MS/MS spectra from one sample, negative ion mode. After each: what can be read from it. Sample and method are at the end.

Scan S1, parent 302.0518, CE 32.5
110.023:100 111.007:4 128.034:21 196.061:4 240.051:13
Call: Ion C11H12NO9-, likely [M-H]- of C11H13NO9; structure open. Retention time: 0.2 min.
Fragment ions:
m/z 110.023 C5H4NO2- loss of C6H8O7
m/z 128.034 C5H6NO3- loss of C6H6O6
m/z 240.051 C10H10NO6- loss of CH2O3
Ranked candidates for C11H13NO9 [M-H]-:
O=C(O)CCC(C(=O)O)N1C(=O)CC(O)(CC(=O)O)C1=O: 0.12
O=C(O)C=C(CC(=O)NC(CCC(=O)O)C(=O)O)C(=O)O (in silico): 0.11
none of these: 0.77

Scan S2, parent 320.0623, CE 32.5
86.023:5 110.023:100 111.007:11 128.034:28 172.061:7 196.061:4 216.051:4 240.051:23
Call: Composition C11H14NO10-; not identified further. This ion alone may not settle the call. Retention time: 0.2 min.
Fragment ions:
m/z 110.023 C5H4NO2-
m/z 111.007 C5H3O3-
m/z 128.034 C5H6NO3- loss of C6H8O7
m/z 172.061 C7H10NO4- loss of C4H4O6
m/z 196.061 C9H10NO4- loss of C2H4O6
m/z 216.051 C8H10NO6- loss of C3H4O4
m/z 240.051 C10H10NO6- loss of CH4O4

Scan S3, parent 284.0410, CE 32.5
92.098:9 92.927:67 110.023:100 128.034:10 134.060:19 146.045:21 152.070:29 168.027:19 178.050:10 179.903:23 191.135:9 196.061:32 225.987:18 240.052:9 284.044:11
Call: Composition C11H10NO8-; not identified further. This ion alone may not settle the call. Retention time: 0.2 min.
Fragment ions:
m/z 110.023 C5H4NO2- loss of C6H6O6
m/z 128.034 C5H6NO3- loss of C6H4O5
m/z 134.060 C8H8NO- loss of C3H2O7
m/z 152.070 C8H10NO2- loss of C3O6
m/z 178.050 C9H8NO3- loss of C2H2O5
m/z 196.061 C9H10NO4- loss of C2O4

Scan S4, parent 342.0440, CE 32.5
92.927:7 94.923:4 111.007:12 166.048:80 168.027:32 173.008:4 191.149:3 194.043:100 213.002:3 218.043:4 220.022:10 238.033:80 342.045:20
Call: Ion C11H13NNaO10-, likely [M+Na-2H]- of C11H15NO10; structure open. This ion alone may not settle the call. Retention time: 0.2 min.
Fragment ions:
m/z 111.007 C5H3O3-
m/z 166.048 C6H9NNaO3- loss of C5H4O7
m/z 168.027 C5H7NNaO4- loss of C6H6O6
m/z 194.043 C7H9NNaO4- loss of C4H4O6
m/z 220.022 C8H7NNaO5- loss of C3H6O5
m/z 238.033 C8H9NNaO6- loss of C3H4O4
m/z 342.045 precursor

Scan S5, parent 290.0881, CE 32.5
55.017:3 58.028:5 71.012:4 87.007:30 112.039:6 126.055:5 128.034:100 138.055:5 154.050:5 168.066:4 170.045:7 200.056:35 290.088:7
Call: Ion C11H16NO8-, likely [M-H]- of C11H17NO8; structure open. Retention time: 0.2 min.
Fragment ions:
m/z 126.055 C6H8NO2- loss of C5H8O6
m/z 128.034 C5H6NO3- loss of C6H10O5
m/z 138.055 C7H8NO2- loss of C4H8O6
m/z 154.050 C7H8NO3- loss of C4H8O5
m/z 168.066 C8H10NO3- loss of C3H6O5
m/z 170.045 C7H8NO4- loss of C4H8O4
m/z 200.056 C8H10NO5- loss of C3H6O3
m/z 290.088 precursor
Ranked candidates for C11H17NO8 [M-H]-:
N-Fructosyl pyroglutamate, O=C(O)C1CCC(=O)N1CC1(O)OC(CO)C(O)C1O: 0.30
O=C(O)C1CCC(=O)N1CC1(O)OCC(O)C(O)C1O: 0.17
O=C(CN1C(=O)CCC1C(=O)O)C(O)C(O)C(O)CO: 0.05
none of these: 0.48

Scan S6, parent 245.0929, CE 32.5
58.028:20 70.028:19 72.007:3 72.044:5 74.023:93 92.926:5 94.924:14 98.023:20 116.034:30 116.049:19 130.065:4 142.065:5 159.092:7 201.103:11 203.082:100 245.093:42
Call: C13H14N2O3, seen as [M-H]-. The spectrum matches N-Acetyltryptophan, CC(O)=NC(Cc1c[nH]c2ccccc12)C(=O)O (MSI level 2). Retention time: 0.2 min.
Fragment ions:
m/z 116.034 C4H6NO3- loss of C9H7N
m/z 142.065 C10H8N- loss of C3H5NO3
m/z 159.092 C10H11N2- loss of C3H2O3
m/z 201.103 C12H13N2O- loss of CO2
m/z 203.082 C11H11N2O2- loss of C2H2O
m/z 245.093 precursor

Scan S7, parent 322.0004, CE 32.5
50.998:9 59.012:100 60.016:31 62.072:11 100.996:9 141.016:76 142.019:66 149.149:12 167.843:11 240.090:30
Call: Not annotated. Retention time: 0.3 min.

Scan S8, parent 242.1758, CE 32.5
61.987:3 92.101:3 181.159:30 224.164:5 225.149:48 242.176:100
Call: Ion C13H24NO3-, likely [M-H]- of C13H25NO3; structure open. Class: Fatty Acyls. Retention time: 0.4 min.
Fragment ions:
m/z 181.159 C12H21O- loss of CH3NO2
m/z 224.164 C13H22NO2- loss of H2O
m/z 225.149 C13H21O3- loss of NH3
m/z 242.176 precursor
Ranked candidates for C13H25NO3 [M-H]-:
13-amino-13-oxotridecanoic acid, NC(=O)CCCCCCCCCCCC(=O)O (in silico): 0.17
none of these: 0.83

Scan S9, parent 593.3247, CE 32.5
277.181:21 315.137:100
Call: Formula only (level 4): C32H51O8P, [M-H]-. Retention time: 1.5 min.
Fragment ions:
m/z 277.181 C17H25O3-
m/z 315.137 C22H19O2-

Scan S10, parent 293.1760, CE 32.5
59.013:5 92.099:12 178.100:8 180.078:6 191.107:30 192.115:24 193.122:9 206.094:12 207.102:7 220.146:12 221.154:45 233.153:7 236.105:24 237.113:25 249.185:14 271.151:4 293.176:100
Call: Composition C17H25O4-; not identified further. Retention time: 1.5 min.
Fragment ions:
m/z 59.013 C2H3O2-
m/z 178.100 C11H14O2-•
m/z 180.078 C10H12O3-•
m/z 191.107 C12H15O2- loss of C5H10O2
m/z 192.115 C12H16O2-•
m/z 193.122 C12H17O2- loss of C5H8O2
m/z 206.094 C12H14O3-•
m/z 207.102 C12H15O3- loss of C5H10O
m/z 220.146 C14H20O2-•
m/z 221.154 C14H21O2- loss of C3H4O2
m/z 233.153 C15H21O2- loss of C2H4O2
m/z 236.105 C13H16O4-•
m/z 237.113 C13H17O4- loss of C4H8
m/z 249.185 C16H25O2- loss of CO2
m/z 293.176 precursor

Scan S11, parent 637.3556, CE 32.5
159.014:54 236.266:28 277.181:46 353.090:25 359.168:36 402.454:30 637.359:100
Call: Unassigned. Retention time: 1.5 min.

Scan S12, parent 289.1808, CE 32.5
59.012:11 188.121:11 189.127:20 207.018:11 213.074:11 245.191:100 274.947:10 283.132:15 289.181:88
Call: Ion C18H25O3-, likely [M-H]- of C18H26O3; structure open. Retention time: 1.7 min.
Fragment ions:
m/z 188.121 C13H16O-•
m/z 189.127 C13H17O- loss of C5H8O2
m/z 245.191 C17H25O- loss of CO2
m/z 289.181 precursor
Ranked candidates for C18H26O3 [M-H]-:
CC(C)(C)CC1=CC(=CC(=O)O)C=C(CC(C)(C)C)C1=O: 0.05
4-(3,5-ditert-butyl-4-hydroxyphenyl)but-3-enoic acid, CC(C)(C)c1cc(C=CCC(=O)O)cc(C(C)(C)C)c1O: 0.04
CCC(C(=O)O)=C1C=C(C(C)(C)C)C(=O)C(C(C)(C)C)=C1: 0.03
none of these: 0.88

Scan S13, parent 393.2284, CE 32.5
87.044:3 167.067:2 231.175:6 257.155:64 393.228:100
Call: Ion C22H33O6-, likely [M-H]- of C22H34O6; structure open. Retention time: 1.7 min.
Fragment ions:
m/z 231.175 C16H23O- loss of C6H10O5
m/z 257.155 C17H21O2- loss of C5H12O4
m/z 393.228 precursor
Ranked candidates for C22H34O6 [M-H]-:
CC(C)(C)c1cc(C=CC(=O)OCC(CO)(CO)CO)cc(C(C)(C)C)c1O (in silico): 0.22
none of these: 0.78

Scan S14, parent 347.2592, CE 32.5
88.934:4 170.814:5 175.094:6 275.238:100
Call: Composition C22H35O3-; not identified further. Retention time: 2.3 min.
Fragment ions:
m/z 275.238 C19H31O- loss of C3H4O2

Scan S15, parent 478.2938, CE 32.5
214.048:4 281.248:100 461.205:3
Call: lysophosphatidylethanolamine; LPE 18:1; C23H46NO7P; [M-H]-. Retention time: 2.4 min.

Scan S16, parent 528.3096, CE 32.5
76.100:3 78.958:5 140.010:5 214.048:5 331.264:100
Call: lysophosphatidylethanolamine; LPE 22:4; C27H48NO7P; [M-H]-. Retention time: 2.4 min.
Fragment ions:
m/z 140.010 C2H7NO4P-
m/z 214.048 C5H13NO6P-

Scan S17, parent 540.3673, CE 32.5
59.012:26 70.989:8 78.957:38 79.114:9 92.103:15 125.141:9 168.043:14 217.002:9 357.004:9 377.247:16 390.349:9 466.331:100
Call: No annotation. Retention time: 2.5 min.

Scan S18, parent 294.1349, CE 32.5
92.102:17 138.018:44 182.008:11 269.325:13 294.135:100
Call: Ion C15H20NO5-, likely [M-H]- of C15H21NO5; structure open. Retention time: 2.6 min.
Fragment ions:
m/z 138.018 C6H4NO3- loss of C9H16O2
m/z 182.008 C7H4NO5- loss of C8H16
m/z 294.135 precursor
Ranked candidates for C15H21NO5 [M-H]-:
CCCCCCCCOC(=O)c1cc([N+](=O)[O-])ccc1O (in silico): 0.13
CCCCCCC(C)OC(=O)c1cc([N+](=O)[O-])ccc1O (in silico): 0.05
none of these: 0.82

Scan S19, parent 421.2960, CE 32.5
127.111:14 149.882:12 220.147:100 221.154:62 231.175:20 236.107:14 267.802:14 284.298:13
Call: Composition C25H41O5-; not identified further. Retention time: 2.6 min.
Fragment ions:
m/z 127.111 C8H15O-
m/z 220.147 C14H20O2-•
m/z 221.154 C14H21O2-

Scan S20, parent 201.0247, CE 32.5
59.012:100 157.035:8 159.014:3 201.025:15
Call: No confident match or formula. Retention time: 2.6 min.

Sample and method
Species: Homo sapiens
Acquired on: Thermo Q Exactive Orbitrap
Material: cultured CD34+-derived reticulocytes
Extract: MeOH:MeCN:H2O (5:3:2)
Method: lipidomics, negative mode
Study: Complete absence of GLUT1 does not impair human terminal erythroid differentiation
